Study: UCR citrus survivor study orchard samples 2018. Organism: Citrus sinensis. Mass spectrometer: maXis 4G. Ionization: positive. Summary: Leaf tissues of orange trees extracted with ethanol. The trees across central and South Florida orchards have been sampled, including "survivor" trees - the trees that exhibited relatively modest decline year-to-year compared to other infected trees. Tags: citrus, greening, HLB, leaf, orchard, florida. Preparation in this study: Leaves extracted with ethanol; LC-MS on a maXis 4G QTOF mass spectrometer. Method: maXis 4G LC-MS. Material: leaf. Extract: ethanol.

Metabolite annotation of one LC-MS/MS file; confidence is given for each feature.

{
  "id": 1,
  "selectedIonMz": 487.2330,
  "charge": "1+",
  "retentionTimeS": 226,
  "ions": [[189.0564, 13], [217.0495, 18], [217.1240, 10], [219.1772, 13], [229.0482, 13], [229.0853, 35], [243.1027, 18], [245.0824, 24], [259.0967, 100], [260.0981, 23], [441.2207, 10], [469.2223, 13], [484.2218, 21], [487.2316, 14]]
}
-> The ion is C27H35O8+.
Annotated peaks: 487.2316 C27H35O8+ (precursor); 469.2223 C27H33O7+; 259.0967 C15H15O4+; 243.1027 C15H15O3+; 229.0853 C14H13O3+; 217.0495 C12H9O4+

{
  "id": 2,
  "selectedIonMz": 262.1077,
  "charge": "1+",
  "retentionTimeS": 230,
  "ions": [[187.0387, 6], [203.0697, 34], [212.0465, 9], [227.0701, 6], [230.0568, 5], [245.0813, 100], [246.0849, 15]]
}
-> The ion is C14H16NO4+.
Annotated peaks: 245.0813 C14H13O4+; 227.0701 C14H11O3+; 203.0697 C12H11O3+; 187.0387 C11H7O3+

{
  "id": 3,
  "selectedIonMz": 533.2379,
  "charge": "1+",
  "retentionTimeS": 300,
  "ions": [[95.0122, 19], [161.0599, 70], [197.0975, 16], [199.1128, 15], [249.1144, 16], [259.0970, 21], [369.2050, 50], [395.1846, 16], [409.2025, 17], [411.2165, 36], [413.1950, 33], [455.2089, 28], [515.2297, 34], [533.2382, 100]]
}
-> C28H37O10+; most likely C28H36O10 as [M+H]+. No structure assigned.
Candidates for C28H36O10 [M+H]+, with the chance of each: Nomilinic acid, CC(=O)OC(CC(=O)O)C1(C)C(C(C)(C)O)CC(=O)C2(C)C1CCC1(C)C(c3ccoc3)OC(=O)C3OC312, p=28%; CC(=O)OC(C)(C)C1C(=O)CC2(C)C(CCC3(C)C(c4ccoc4)OC(=O)C4OC432)C1(C)C(O)CC(=O)O, p=7%; other, p=65%
Annotated peaks: 533.2382 C28H37O10+ (precursor); 515.2297 C28H35O9+; 413.1950 C24H29O6+; 411.2165 C25H31O5+; 409.2025 C25H29O5+; 395.1846 C24H27O5+; 259.0970 C15H15O4+; 199.1128 C14H15O+; 161.0599 C10H9O2+; 95.0122 C5H3O2+

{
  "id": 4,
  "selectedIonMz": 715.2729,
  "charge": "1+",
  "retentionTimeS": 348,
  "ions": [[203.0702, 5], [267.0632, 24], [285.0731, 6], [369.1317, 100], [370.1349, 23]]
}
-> The ion is C38H44NaO12+. Likely class: Coumarins and derivatives.
Annotated peaks: 369.1317 C19H22NaO6+; 285.0731 C14H14NaO5+; 267.0632 C14H12NaO4+; 203.0702 C12H11O3+

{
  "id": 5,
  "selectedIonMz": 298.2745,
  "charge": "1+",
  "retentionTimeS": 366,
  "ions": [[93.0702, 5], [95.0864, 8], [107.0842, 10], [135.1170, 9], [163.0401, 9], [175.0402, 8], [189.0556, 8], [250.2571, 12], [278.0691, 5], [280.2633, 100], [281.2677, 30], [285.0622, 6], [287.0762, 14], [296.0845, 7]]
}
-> The ion is C18H36NO2+.
Annotated peaks: 280.2633 C18H34NO+; 135.1170 C10H15+; 95.0864 C7H11+; 93.0702 C7H9+

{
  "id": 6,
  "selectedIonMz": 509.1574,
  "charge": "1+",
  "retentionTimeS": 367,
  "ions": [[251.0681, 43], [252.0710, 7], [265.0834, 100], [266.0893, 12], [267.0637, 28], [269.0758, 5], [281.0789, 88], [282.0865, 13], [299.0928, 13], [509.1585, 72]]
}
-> C29H26NaO7+; most likely C29H26O7 as [M+Na]+. No structure assigned.
Annotated peaks: 509.1585 C29H26NaO7+ (precursor); 282.0865 C15H15NaO4+•; 281.0789 C15H14NaO4+; 267.0637 C14H12NaO4+; 265.0834 C15H14NaO3+; 251.0681 C14H12NaO3+

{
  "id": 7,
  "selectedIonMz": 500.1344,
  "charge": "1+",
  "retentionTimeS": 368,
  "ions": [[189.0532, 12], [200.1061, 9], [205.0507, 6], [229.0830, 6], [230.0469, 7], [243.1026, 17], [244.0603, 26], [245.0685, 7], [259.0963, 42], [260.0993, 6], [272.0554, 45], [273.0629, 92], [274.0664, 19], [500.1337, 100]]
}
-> C28H22NO8+; most likely C28H21NO8 as [M+H]+. No structure assigned. Likely class: Quinolines and derivatives.
Candidates for C28H21NO8 [M+H]+, with the chance of each: COc1cc(O)c2c(=O)c3ccc(O)c(OC4=CC(C)(C)Oc5ccc6ccc(=O)oc6c54)c3[nH]c2c1 (in silico), p=6%; Cn1c2cc(O)cc(O)c2c(=O)c2ccc3c(c21)OCC(C)(C=Cc1c(O)ccc2ccc(=O)oc12)O3 (in silico), p=4%; other, p=90%
Annotated peaks: 500.1337 C28H22NO8+ (precursor); 273.0629 C14H11NO5+•; 272.0554 C14H10NO5+; 259.0963 C15H15O4+; 244.0603 C13H10NO4+; 243.1026 C15H15O3+; 205.0507 C11H9O4+

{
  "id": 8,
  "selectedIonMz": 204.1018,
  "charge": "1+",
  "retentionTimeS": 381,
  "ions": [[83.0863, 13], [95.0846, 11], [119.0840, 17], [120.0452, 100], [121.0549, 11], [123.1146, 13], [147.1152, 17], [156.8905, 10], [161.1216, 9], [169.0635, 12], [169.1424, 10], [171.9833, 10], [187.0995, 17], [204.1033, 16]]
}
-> The ion is C12H14NO2+.
Annotated peaks: 204.1033 C12H14NO2+ (precursor); 187.0995 C12H13NO+•; 120.0452 C7H6NO+; 83.0863 C6H11+

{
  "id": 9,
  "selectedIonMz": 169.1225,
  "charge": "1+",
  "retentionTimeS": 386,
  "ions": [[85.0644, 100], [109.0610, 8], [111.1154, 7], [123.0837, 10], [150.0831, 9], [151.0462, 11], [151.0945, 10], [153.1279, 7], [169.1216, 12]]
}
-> The ion is C10H17O2+.
Annotated peaks: 169.1216 C10H17O2+ (precursor); 85.0644 C5H9O+

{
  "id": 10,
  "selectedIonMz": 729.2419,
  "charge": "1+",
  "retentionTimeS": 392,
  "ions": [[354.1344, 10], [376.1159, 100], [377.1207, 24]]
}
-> The ion is C40H38N2NaO10+.
Annotated peaks: 376.1159 C20H19NNaO5+; 354.1344 C20H20NO5+

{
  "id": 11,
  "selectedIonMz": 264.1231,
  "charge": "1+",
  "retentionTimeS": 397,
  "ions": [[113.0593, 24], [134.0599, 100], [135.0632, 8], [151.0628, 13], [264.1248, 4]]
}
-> C14H18NO4+; most likely C14H17NO4 as [M+H]+. No structure assigned.
Annotated peaks: 264.1248 C14H18NO4+ (precursor); 151.0628 C8H9NO2+•; 134.0599 C8H8NO+; 113.0593 C6H9O2+

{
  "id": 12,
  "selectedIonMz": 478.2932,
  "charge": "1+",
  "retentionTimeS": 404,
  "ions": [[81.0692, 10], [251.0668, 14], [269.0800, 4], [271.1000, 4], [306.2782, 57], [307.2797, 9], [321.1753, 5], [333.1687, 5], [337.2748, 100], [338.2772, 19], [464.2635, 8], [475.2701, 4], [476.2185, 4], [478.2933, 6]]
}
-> Lipid: LPE 18:2 (C23H44NO7P, [M+H]+). Double-bond position and branching are not determined.
Annotated peaks: 478.2933 C23H45NO7P+ (precursor); 337.2748 C21H37O3+; 81.0692 C6H9+

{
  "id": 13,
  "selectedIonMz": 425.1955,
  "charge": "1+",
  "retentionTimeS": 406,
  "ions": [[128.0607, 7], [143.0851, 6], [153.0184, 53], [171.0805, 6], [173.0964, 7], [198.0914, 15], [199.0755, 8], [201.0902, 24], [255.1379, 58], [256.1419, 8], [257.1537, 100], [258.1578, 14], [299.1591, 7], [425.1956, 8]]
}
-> C25H29O6+; most likely C25H28O6 as [M+H]+. No structure assigned.
Candidates for C25H28O6 [M+H]+, with the chance of each: Sigmoidin A, CC(C)=CCc1cc(C2CC(=O)c3c(O)cc(O)cc3O2)c(CC=C(C)C)c(O)c1O, p=27%; C=C(C)CCc1cc(C=CC(=O)c2c(O)cc(O)cc2O)c(CCC(=C)C)c(O)c1O, p=8%; other, p=65%
Annotated peaks: 257.1537 C17H21O2+; 255.1379 C17H19O2+; 201.0902 C13H13O2+; 199.0755 C13H11O2+; 173.0964 C12H13O+; 171.0805 C12H11O+; 153.0184 C7H5O4+; 143.0851 C11H11+

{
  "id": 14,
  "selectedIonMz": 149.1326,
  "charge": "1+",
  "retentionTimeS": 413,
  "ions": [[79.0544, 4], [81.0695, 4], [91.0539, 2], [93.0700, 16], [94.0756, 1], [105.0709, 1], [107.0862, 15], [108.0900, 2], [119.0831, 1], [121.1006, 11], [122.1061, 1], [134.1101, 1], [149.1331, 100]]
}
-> The ion is C11H17+.
Candidates for C11H18O [M+H-H2O]+, with the chance of each: 2-(4-methylcyclohex-3-en-1-yl)but-3-en-2-ol, C=CC(C)(O)C1CC=C(C)CC1, p=23%; Nopol, CC1(C)C2CC=C(CCO)C1C2, p=21%; 2,5,5-trimethyl-6-methylidenebicyclo[2.2.1]heptan-2-ol, C=C1C2CC(CC2(C)O)C1(C)C, p=14%; other, p=42%
Annotated peaks: 149.1331 C11H17+ (precursor); 121.1006 C9H13+; 107.0862 C8H11+; 105.0709 C8H9+; 93.0700 C7H9+; 91.0539 C7H7+; 81.0695 C6H9+; 79.0544 C6H7+

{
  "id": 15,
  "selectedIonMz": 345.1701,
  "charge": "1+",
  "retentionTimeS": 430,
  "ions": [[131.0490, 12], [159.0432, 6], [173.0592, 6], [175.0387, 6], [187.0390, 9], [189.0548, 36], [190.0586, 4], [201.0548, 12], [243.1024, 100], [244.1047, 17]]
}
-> C20H25O5+; most likely C20H24O5 as [M+H]+. No structure assigned.
Candidates for C20H24O5 [M+H]+, with the chance of each: C=C(C)C(COC(=O)CC(C)C)c1c(OC)ccc2ccc(=O)oc12, p=7%; COc1ccc2ccc(=O)oc2c1CC=C(C)COC(=O)CC(C)C, p=5%; other, p=88%
Annotated peaks: 243.1024 C15H15O3+; 201.0548 C12H9O3+; 189.0548 C11H9O3+; 187.0390 C11H7O3+; 175.0387 C10H7O3+; 173.0592 C11H9O2+; 159.0432 C10H7O2+; 131.0490 C9H7O+

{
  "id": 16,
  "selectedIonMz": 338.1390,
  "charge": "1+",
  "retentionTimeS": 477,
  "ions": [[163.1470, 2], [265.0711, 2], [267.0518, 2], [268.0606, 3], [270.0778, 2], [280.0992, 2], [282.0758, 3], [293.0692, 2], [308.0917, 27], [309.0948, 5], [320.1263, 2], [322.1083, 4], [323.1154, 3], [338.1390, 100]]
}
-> The ion is C20H20NO4+.
Annotated peaks: 338.1390 C20H20NO4+ (precursor); 323.1154 C19H17NO4+•; 322.1083 C19H16NO4+; 308.0917 C18H14NO4+; 282.0758 C16H12NO4+; 268.0606 C15H10NO4+

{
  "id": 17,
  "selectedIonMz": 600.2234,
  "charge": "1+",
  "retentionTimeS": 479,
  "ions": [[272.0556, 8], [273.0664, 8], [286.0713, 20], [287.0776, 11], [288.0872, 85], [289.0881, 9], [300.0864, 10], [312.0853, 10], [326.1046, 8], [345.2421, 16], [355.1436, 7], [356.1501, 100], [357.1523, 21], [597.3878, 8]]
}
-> C34H34NO9+; most likely C34H33NO9 as [M+H]+. No structure assigned. Likely class: Quinolines and derivatives.
Annotated peaks: 356.1501 C20H22NO5+; 312.0853 C14H16O8+•; 300.0864 C16H14NO5+; 288.0872 C15H14NO5+; 286.0713 C15H12NO5+; 272.0556 C14H10NO5+

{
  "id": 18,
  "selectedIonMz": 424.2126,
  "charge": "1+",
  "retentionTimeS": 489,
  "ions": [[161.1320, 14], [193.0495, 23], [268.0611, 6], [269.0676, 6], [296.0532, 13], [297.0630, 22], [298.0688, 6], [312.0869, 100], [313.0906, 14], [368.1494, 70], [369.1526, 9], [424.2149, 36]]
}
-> C25H30NO5+; most likely C25H29NO5 as [M+H]+. No structure assigned. Likely class: Quinolines and derivatives.
Candidates for C25H29NO5 [M+H]+, with the chance of each: COc1c(O)c(CC=C(C)C)c(O)c2c(=O)c3c(CC=C(C)C)ccc(O)c3n(C)c12, p=13%; other, p=87%
Annotated peaks: 424.2149 C25H30NO5+ (precursor); 368.1494 C21H22NO5+; 312.0869 C17H14NO5+; 297.0630 C16H11NO5+•; 268.0611 C15H10NO4+; 193.0495 C10H9O4+; 161.1320 C12H17+

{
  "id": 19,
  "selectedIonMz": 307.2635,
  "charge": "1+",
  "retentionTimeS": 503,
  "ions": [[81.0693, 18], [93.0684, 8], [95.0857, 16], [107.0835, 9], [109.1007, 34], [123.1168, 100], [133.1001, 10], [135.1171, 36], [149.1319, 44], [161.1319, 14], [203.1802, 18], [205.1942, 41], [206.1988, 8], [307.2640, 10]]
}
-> The ion is C20H35O2+.
Annotated peaks: 307.2640 C20H35O2+ (precursor); 203.1802 C15H23+; 161.1319 C12H17+; 149.1319 C11H17+; 135.1171 C10H15+; 123.1168 C9H15+; 109.1007 C8H13+; 95.0857 C7H11+; 81.0693 C6H9+

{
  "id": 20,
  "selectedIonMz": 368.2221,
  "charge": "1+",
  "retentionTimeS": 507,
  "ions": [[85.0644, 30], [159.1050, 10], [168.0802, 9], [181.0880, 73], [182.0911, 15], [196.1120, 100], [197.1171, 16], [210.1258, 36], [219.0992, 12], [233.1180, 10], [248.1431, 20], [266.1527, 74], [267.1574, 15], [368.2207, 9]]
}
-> The ion is C23H30NO3+.
Annotated peaks: 368.2207 C23H30NO3+ (precursor); 248.1431 C18H18N+; 233.1180 C14H17O3+; 210.1258 C12H18O3+•; 196.1120 C14H14N+; 181.0880 C13H11N+•; 168.0802 C12H10N+; 159.1050 C11H13N+•; 85.0644 C5H9O+
